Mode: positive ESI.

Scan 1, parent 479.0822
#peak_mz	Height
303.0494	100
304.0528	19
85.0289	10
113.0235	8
C21H18O13, seen as [M+H]+. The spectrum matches Quercetin-3-O-glucuronide, O=C(O)C1OC(Oc2c(-c3ccc(O)c(O)c3)oc3cc(O)cc(O)c3c2=O)C(O)C(O)C1O (MSI level 2). Regioisomers cannot be ruled out by MS2. Compound class: Phenylpropanoids and polyketides > Flavonoids. Retention 1045 s.
Fragment ions: 85.0289 = C4H5O2+ | 113.0235 = C5H5O3+ | 303.0494 = C15H11O7+

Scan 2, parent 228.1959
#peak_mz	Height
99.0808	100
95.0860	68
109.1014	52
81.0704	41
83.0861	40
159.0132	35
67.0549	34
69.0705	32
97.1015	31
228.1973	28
Composition C13H26NO2+; not identified further. (p = 1.00). Retention 1021 s.
Fragment ions: 67.0549 = C5H7+ | 69.0705 = C5H9+ | 81.0704 = C6H9+ | 83.0861 = C6H11+ | 95.0860 = C7H11+ | 97.1015 = C7H13+ | 99.0808 = C6H11O+ | 109.1014 = C8H13+ | 228.1973 = C13H26NO2+ precursor

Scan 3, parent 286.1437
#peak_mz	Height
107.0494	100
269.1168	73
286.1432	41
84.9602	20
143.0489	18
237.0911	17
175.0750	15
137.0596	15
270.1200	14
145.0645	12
Tentative: Coclaurine (C17H19NO3, [M+H]+), COc1cc2c(cc1O)C(Cc1ccc(O)cc1)NCC2, or a close isomer. Belongs to Organoheterocyclic compounds / Isoquinolines and derivatives. Retention 1048 s.
Fragment ions: 107.0494 = C7H7O+ | 137.0596 = C8H9O2+ | 143.0489 = C10H7O+ | 145.0645 = C10H9O+ | 175.0750 = C11H11O2+ | 237.0911 = C16H13O2+ (loss of CH7NO) | 269.1168 = C17H17O3+ (loss of NH3)

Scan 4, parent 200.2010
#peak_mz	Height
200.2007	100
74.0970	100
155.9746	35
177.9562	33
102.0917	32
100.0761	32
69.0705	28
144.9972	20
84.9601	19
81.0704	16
Composition C12H26NO+; not identified further. (p = 1.00). Retention 1003 s.
Fragment ions: 69.0705 = C5H9+ | 81.0704 = C6H9+ | 200.2007 = C12H26NO+ precursor

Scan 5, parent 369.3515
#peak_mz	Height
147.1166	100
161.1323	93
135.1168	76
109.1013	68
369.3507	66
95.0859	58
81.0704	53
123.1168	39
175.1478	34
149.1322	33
Composition C27H45+; not identified further. Likely class: Steroids and steroid derivatives. (p = 1.00). Retention 1013 s.
Fragment ions: 81.0704 = C6H9+ | 95.0859 = C7H11+ | 109.1013 = C8H13+ | 123.1168 = C9H15+ | 135.1168 = C10H15+ | 147.1166 = C11H15+ | 149.1322 = C11H17+ | 161.1323 = C12H17+ | 175.1478 = C13H19+ | 369.3507 = C27H45+ precursor

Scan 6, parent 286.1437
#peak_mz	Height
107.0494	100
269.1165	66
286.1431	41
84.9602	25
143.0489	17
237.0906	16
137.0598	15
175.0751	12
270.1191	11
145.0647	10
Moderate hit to Coclaurine, N1CCc2cc(OC)c(O)cc2C1Cc1ccc(O)cc1; C17H19NO3 as [M+H]+. The formula is firmer than the structure. Class: Isoquinolines and derivatives. Retention 1016 s.
Fragment ions: 107.0494 = C7H7O+ | 137.0598 = C8H9O2+ | 143.0489 = C10H7O+ | 145.0647 = C10H9O+ | 175.0751 = C11H11O2+ | 237.0906 = C16H13O2+ (loss of CH7NO) | 269.1165 = C17H17O3+ (loss of NH3) | 286.1431 = C17H20NO3+ precursor

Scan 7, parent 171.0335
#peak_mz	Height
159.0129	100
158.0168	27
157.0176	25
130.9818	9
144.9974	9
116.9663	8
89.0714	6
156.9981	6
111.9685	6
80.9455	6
No confident match or formula. Retention 1021 s.

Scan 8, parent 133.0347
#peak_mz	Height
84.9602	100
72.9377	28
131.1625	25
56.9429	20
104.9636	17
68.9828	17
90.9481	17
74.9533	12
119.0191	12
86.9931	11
No annotation. Retention 1008 s.

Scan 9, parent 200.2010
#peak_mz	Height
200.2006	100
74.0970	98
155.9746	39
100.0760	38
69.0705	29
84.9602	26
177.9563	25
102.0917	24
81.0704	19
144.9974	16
Composition C12H26NO+; not identified further. (p = 1.00). Retention 1036 s.
Fragment ions: 69.0705 = C5H9+ | 81.0704 = C6H9+ | 200.2006 = C12H26NO+ precursor

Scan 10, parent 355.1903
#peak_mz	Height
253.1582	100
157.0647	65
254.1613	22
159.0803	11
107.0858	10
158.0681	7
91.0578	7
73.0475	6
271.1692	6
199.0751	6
Likely formula C22H26O4 ([M+H]+, ion C22H27O4+). Likely class: Steroids and steroid derivatives. (p = 0.99). Retention 1005 s.
Fragment ions: 107.0858 = C8H11+ | 157.0647 = C11H9O+ | 159.0803 = C11H11O+ | 199.0751 = C13H11O2+ | 253.1582 = C18H21O+ | 271.1692 = C18H23O2+ (loss of C4H4O2)
Possible structures for C22H26O4 [M+H]+ (probability): CC(=O)Oc1ccc2c(c1)CCC1C2=CCC2(C)C(OC(C)=O)CCC12, p=37% | something else, p=63%

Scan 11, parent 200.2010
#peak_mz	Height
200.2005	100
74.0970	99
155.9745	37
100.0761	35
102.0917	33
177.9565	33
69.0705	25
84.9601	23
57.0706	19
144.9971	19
Composition C12H26NO+; not identified further. (p = 1.00). Retention 1014 s.
Fragment ions: 57.0706 = C4H9+ | 69.0705 = C5H9+ | 200.2005 = C12H26NO+ precursor

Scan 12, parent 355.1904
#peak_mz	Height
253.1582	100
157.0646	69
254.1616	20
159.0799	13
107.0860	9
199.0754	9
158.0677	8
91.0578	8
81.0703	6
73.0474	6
Likely formula C22H26O4 ([M+H]+, ion C22H27O4+). Likely class: Steroids and steroid derivatives. (p = 0.99). Retention 1049 s.
Fragment ions: 81.0703 = C6H9+ | 107.0860 = C8H11+ | 157.0646 = C11H9O+ | 159.0799 = C11H11O+ | 199.0754 = C13H11O2+ | 253.1582 = C18H21O+
Possible structures for C22H26O4 [M+H]+ (probability): CC(=O)Oc1ccc2c(c1)CCC1C2=CCC2(C)C(OC(C)=O)CCC12, p=37% | something else, p=63%

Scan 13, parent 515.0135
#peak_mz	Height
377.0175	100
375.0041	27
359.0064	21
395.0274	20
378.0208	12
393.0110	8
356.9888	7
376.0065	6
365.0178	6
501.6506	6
Not annotated. Retention 1053 s.

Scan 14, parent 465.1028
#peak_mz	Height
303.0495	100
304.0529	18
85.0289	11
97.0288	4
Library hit: Hyperoside; C21H20O12; [M+H]+; O=c1c(OC2OC(CO)C(O)C(O)C2O)c(-c2ccc(O)c(O)c2)oc2cc(O)cc(O)c12. Ambiguous: Isoquercitroside (O=c1c(OC2OC(C(O)CO)C(O)C2O)c(-c2ccc(O)c(O)c2)oc2cc(O)cc(O)c12) fits too. Belongs to Phenylpropanoids and polyketides > Flavonoids. Retention 1040 s.
Fragment ions: 85.0289 = C4H5O2+ | 97.0288 = C5H5O2+ | 303.0495 = C15H11O7+

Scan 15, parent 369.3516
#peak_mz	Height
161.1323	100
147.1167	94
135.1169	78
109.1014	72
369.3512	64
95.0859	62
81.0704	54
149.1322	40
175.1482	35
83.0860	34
Composition C27H45+; not identified further. Likely class: Steroids and steroid derivatives. (p = 1.00). Retention 1035 s.
Fragment ions: 81.0704 = C6H9+ | 83.0860 = C6H11+ | 95.0859 = C7H11+ | 109.1014 = C8H13+ | 135.1169 = C10H15+ | 147.1167 = C11H15+ | 149.1322 = C11H17+ | 161.1323 = C12H17+ | 175.1482 = C13H19+ | 369.3512 = C27H45+ precursor

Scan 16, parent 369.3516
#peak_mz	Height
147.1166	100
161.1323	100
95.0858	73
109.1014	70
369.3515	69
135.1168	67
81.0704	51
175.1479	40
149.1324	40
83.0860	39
Composition C27H45+; not identified further. Likely class: Steroids and steroid derivatives. (p = 1.00). Retention 1002 s.
Fragment ions: 81.0704 = C6H9+ | 83.0860 = C6H11+ | 95.0858 = C7H11+ | 109.1014 = C8H13+ | 135.1168 = C10H15+ | 147.1166 = C11H15+ | 149.1324 = C11H17+ | 161.1323 = C12H17+ | 175.1479 = C13H19+ | 369.3515 = C27H45+ precursor

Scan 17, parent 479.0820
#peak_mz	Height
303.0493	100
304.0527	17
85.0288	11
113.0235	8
Quercetin-3-O-glucuronide, C21H18O13, [M+H]+, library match (level 2). SMILES O=C(O)C1OC(Oc2c(-c3ccc(O)c(O)c3)oc3cc(O)cc(O)c3c2=O)C(O)C(O)C1O Stereochemistry is not determined. (Phenylpropanoids and polyketides / Flavonoids). Retention 1013 s.
Fragment ions: 85.0288 = C4H5O2+ | 113.0235 = C5H5O3+ | 303.0493 = C15H11O7+

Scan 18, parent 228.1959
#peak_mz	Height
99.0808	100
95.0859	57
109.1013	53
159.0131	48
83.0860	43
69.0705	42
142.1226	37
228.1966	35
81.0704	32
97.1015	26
Composition C13H26NO2+; not identified further. (p = 1.00). Retention 1010 s.
Fragment ions: 69.0705 = C5H9+ | 81.0704 = C6H9+ | 83.0860 = C6H11+ | 95.0859 = C7H11+ | 97.1015 = C7H13+ | 99.0808 = C6H11O+ | 109.1013 = C8H13+ | 228.1966 = C13H26NO2+ precursor

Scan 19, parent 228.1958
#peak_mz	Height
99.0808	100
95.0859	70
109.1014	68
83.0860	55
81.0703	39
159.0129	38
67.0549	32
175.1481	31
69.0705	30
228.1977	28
Composition C13H26NO2+; not identified further. (p = 1.00). Retention 1000 s.
Fragment ions: 67.0549 = C5H7+ | 69.0705 = C5H9+ | 81.0703 = C6H9+ | 83.0860 = C6H11+ | 95.0859 = C7H11+ | 99.0808 = C6H11O+ | 109.1014 = C8H13+ | 175.1481 = C13H19+ (loss of 2 H2O + NH3) | 228.1977 = C13H26NO2+ precursor

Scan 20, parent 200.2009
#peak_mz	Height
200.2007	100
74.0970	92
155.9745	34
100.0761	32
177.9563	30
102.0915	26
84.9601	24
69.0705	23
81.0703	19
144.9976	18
Composition C12H26NO+; not identified further. (p = 1.00). Retention 1025 s.
Fragment ions: 69.0705 = C5H9+ | 81.0703 = C6H9+ | 200.2007 = C12H26NO+ precursor

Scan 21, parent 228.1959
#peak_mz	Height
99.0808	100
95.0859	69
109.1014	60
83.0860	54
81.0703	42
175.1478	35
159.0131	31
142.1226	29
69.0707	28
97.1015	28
Composition C13H26NO2+; not identified further. (p = 1.00). Retention 1054 s.
Fragment ions: 69.0707 = C5H9+ | 81.0703 = C6H9+ | 83.0860 = C6H11+ | 95.0859 = C7H11+ | 97.1015 = C7H13+ | 99.0808 = C6H11O+ | 109.1014 = C8H13+ | 175.1478 = C13H19+ (loss of 2 H2O + NH3)

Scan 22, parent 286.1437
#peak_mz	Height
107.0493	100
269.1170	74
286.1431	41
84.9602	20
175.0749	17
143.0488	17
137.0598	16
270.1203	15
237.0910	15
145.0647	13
Composition C17H20NO3+; not identified further. Likely class: Isoquinolines and derivatives. (p = 1.00). Retention 1037 s.
Fragment ions: 107.0493 = C7H7O+ | 137.0598 = C8H9O2+ | 143.0488 = C10H7O+ | 145.0647 = C10H9O+ | 175.0749 = C11H11O2+ | 237.0910 = C16H13O2+ (loss of CH7NO) | 269.1170 = C17H17O3+ (loss of NH3) | 286.1431 = C17H20NO3+ precursor

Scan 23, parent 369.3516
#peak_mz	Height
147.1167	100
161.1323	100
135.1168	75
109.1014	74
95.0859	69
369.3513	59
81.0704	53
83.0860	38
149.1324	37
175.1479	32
Composition C27H45+; not identified further. Likely class: Steroids and steroid derivatives. (p = 1.00). Retention 1046 s.
Fragment ions: 81.0704 = C6H9+ | 83.0860 = C6H11+ | 95.0859 = C7H11+ | 109.1014 = C8H13+ | 135.1168 = C10H15+ | 147.1167 = C11H15+ | 149.1324 = C11H17+ | 161.1323 = C12H17+ | 175.1479 = C13H19+ | 369.3513 = C27H45+ precursor

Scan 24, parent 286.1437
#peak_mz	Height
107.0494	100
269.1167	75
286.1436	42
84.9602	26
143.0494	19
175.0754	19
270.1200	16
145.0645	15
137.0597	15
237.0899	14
[M+H]+ of C17H19NO3. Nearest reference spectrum Coclaurine, COc1cc2c(cc1O)C(Cc1ccc(O)cc1)NCC2; the fit is partial, so an isomer is as likely. (Organoheterocyclic compounds > Isoquinolines and derivatives). Retention 1005 s.
Fragment ions: 107.0494 = C7H7O+ | 137.0597 = C8H9O2+ | 143.0494 = C10H7O+ | 145.0645 = C10H9O+ | 175.0754 = C11H11O2+ | 269.1167 = C17H17O3+ (loss of NH3) | 286.1436 = C17H20NO3+ precursor

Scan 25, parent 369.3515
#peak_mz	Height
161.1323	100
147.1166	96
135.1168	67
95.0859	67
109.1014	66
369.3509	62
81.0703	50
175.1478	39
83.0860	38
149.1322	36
Composition C27H45+; not identified further. Likely class: Steroids and steroid derivatives. (p = 1.00). Retention 1024 s.
Fragment ions: 81.0703 = C6H9+ | 83.0860 = C6H11+ | 95.0859 = C7H11+ | 109.1014 = C8H13+ | 135.1168 = C10H15+ | 147.1166 = C11H15+ | 149.1322 = C11H17+ | 161.1323 = C12H17+ | 175.1478 = C13H19+ | 369.3509 = C27H45+ precursor

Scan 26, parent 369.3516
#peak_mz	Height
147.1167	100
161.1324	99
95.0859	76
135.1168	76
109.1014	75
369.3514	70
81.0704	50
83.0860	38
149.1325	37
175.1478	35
Composition C27H45+; not identified further. Likely class: Steroids and steroid derivatives. (p = 1.00). Retention 1057 s.
Fragment ions: 81.0704 = C6H9+ | 83.0860 = C6H11+ | 95.0859 = C7H11+ | 109.1014 = C8H13+ | 135.1168 = C10H15+ | 147.1167 = C11H15+ | 149.1325 = C11H17+ | 161.1324 = C12H17+ | 175.1478 = C13H19+ | 369.3514 = C27H45+ precursor

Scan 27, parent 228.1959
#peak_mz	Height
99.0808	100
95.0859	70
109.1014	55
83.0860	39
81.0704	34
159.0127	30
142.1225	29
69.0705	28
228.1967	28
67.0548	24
Composition C13H26NO2+; not identified further. (p = 1.00). Retention 1032 s.
Fragment ions: 67.0548 = C5H7+ | 69.0705 = C5H9+ | 81.0704 = C6H9+ | 83.0860 = C6H11+ | 95.0859 = C7H11+ | 99.0808 = C6H11O+ | 109.1014 = C8H13+ | 228.1967 = C13H26NO2+ precursor

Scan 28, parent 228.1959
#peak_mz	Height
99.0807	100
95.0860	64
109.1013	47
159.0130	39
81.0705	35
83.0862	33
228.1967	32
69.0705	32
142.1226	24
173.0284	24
Composition C13H26NO2+; not identified further. (p = 1.00). Retention 1043 s.
Fragment ions: 69.0705 = C5H9+ | 81.0705 = C6H9+ | 83.0862 = C6H11+ | 95.0860 = C7H11+ | 99.0807 = C6H11O+ | 109.1013 = C8H13+ | 228.1967 = C13H26NO2+ precursor

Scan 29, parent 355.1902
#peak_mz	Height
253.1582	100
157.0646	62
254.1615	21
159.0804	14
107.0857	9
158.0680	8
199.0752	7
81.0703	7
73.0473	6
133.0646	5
Likely formula C22H26O4 ([M+H]+, ion C22H27O4+). Likely class: Steroids and steroid derivatives. (p = 0.99). Retention 1038 s.
Fragment ions: 81.0703 = C6H9+ | 107.0857 = C8H11+ | 133.0646 = C9H9O+ | 157.0646 = C11H9O+ | 159.0804 = C11H11O+ | 199.0752 = C13H11O2+ | 253.1582 = C18H21O+
Possible structures for C22H26O4 [M+H]+ (probability): CC(=O)Oc1ccc2c(c1)CCC1C2=CCC2(C)C(OC(C)=O)CCC12, p=37% | something else, p=63%

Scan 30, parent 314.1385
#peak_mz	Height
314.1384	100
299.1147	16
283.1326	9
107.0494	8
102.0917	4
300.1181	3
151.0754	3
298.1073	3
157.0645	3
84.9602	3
Tentative composition C18H20NO4+. (p = 0.79). Retention 1004 s.
Fragment ions: 102.0917 = C5H12NO+ | 107.0494 = C7H7O+ | 151.0754 = C9H11O2+ | 157.0645 = C11H9O+ | 298.1073 = C17H16NO4+ (loss of CH4) | 299.1147 = C17H17NO4+• | 314.1384 = C18H20NO4+ precursor

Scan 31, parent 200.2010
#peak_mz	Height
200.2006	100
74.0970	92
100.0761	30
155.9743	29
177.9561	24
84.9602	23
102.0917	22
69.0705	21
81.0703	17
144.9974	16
Composition C12H26NO+; not identified further. (p = 1.00). Retention 1048 s.
Fragment ions: 69.0705 = C5H9+ | 81.0703 = C6H9+ | 200.2006 = C12H26NO+ precursor

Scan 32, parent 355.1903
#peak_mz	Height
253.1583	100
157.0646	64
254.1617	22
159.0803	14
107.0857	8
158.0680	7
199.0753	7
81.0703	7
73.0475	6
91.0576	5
Likely formula C22H26O4 ([M+H]+, ion C22H27O4+). Likely class: Steroids and steroid derivatives. (p = 0.99). Retention 1027 s.
Fragment ions: 81.0703 = C6H9+ | 107.0857 = C8H11+ | 157.0646 = C11H9O+ | 159.0803 = C11H11O+ | 199.0753 = C13H11O2+ | 253.1583 = C18H21O+
Possible structures for C22H26O4 [M+H]+ (probability): CC(=O)Oc1ccc2c(c1)CCC1C2=CCC2(C)C(OC(C)=O)CCC12, p=37% | something else, p=63%

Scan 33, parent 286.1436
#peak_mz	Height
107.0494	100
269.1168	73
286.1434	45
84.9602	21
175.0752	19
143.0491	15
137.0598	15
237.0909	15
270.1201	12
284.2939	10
C17H19NO3, [M+H]+: Coclaurine or an isomer (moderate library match). COc1cc2c(cc1O)C(Cc1ccc(O)cc1)NCC2. (Isoquinolines and derivatives). Retention 1026 s.
Fragment ions: 107.0494 = C7H7O+ | 137.0598 = C8H9O2+ | 143.0491 = C10H7O+ | 175.0752 = C11H11O2+ | 237.0909 = C16H13O2+ (loss of CH7NO) | 269.1168 = C17H17O3+ (loss of NH3) | 286.1434 = C17H20NO3+ precursor

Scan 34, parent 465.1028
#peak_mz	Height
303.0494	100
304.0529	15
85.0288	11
Hyperoside, C21H20O12, [M+H]+, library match (level 2). SMILES O=c1c(OC2OC(CO)C(O)C(O)C2O)c(-c2ccc(O)c(O)c2)oc2cc(O)cc(O)c12 Ambiguous: Isoquercitroside (O=c1c(OC2OC(C(O)CO)C(O)C2O)c(-c2ccc(O)c(O)c2)oc2cc(O)cc(O)c12) fits too. (Flavonoids). Retention 1008 s.
Fragment ions: 85.0288 = C4H5O2+ | 303.0494 = C15H11O7+

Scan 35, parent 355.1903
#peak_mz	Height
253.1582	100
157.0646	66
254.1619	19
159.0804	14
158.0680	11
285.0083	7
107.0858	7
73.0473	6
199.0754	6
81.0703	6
Likely formula C22H26O4 ([M+H]+, ion C22H27O4+). Likely class: Steroids and steroid derivatives. (p = 0.99). Retention 1016 s.
Fragment ions: 81.0703 = C6H9+ | 107.0858 = C8H11+ | 157.0646 = C11H9O+ | 159.0804 = C11H11O+ | 199.0754 = C13H11O2+ | 253.1582 = C18H21O+
Possible structures for C22H26O4 [M+H]+ (probability): CC(=O)Oc1ccc2c(c1)CCC1C2=CCC2(C)C(OC(C)=O)CCC12, p=37% | something else, p=63%

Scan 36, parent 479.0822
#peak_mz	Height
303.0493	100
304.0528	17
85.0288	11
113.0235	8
Level 2: Quercetin-3-O-glucuronide | C21H18O13 | [M+H]+ | O=C(O)C1OC(Oc2c(-c3ccc(O)c(O)c3)oc3cc(O)cc(O)c3c2=O)C(O)C(O)C1O A positional isomer or stereoisomer could give the same spectrum. Compound class: Phenylpropanoids and polyketides > Flavonoids. Retention 1055 s.
Fragment ions: 85.0288 = C4H5O2+ | 113.0235 = C5H5O3+ | 303.0493 = C15H11O7+

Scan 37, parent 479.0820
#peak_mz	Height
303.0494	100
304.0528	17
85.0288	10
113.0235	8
[M+H]+ of Quercetin-3-O-glucuronide (C21H18O13); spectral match. O=C(O)C1OC(Oc2c(-c3ccc(O)c(O)c3)oc3cc(O)cc(O)c3c2=O)C(O)C(O)C1O A positional isomer or stereoisomer could give the same spectrum. (Flavonoids). Retention 1023 s.
Fragment ions: 85.0288 = C4H5O2+ | 113.0235 = C5H5O3+ | 303.0494 = C15H11O7+

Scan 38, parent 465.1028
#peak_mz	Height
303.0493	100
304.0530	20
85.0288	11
[M+H]+ of Hyperoside (C21H20O12); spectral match. O=c1c(OC2OC(CO)C(O)C(O)C2O)c(-c2ccc(O)c(O)c2)oc2cc(O)cc(O)c12 Alternative with the same formula: Isoquercitroside (O=c1c(OC2OC(C(O)CO)C(O)C2O)c(-c2ccc(O)c(O)c2)oc2cc(O)cc(O)c12). (Flavonoids). Retention 1051 s.
Fragment ions: 85.0288 = C4H5O2+ | 303.0493 = C15H11O7+

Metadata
Species: Nelumbo nucifera
Mass spectrometer: Q Exactive
Study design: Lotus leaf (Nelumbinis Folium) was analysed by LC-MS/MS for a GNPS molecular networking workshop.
Sample: method: Q Exactive; material: leaf
Title: Workshop molecular network
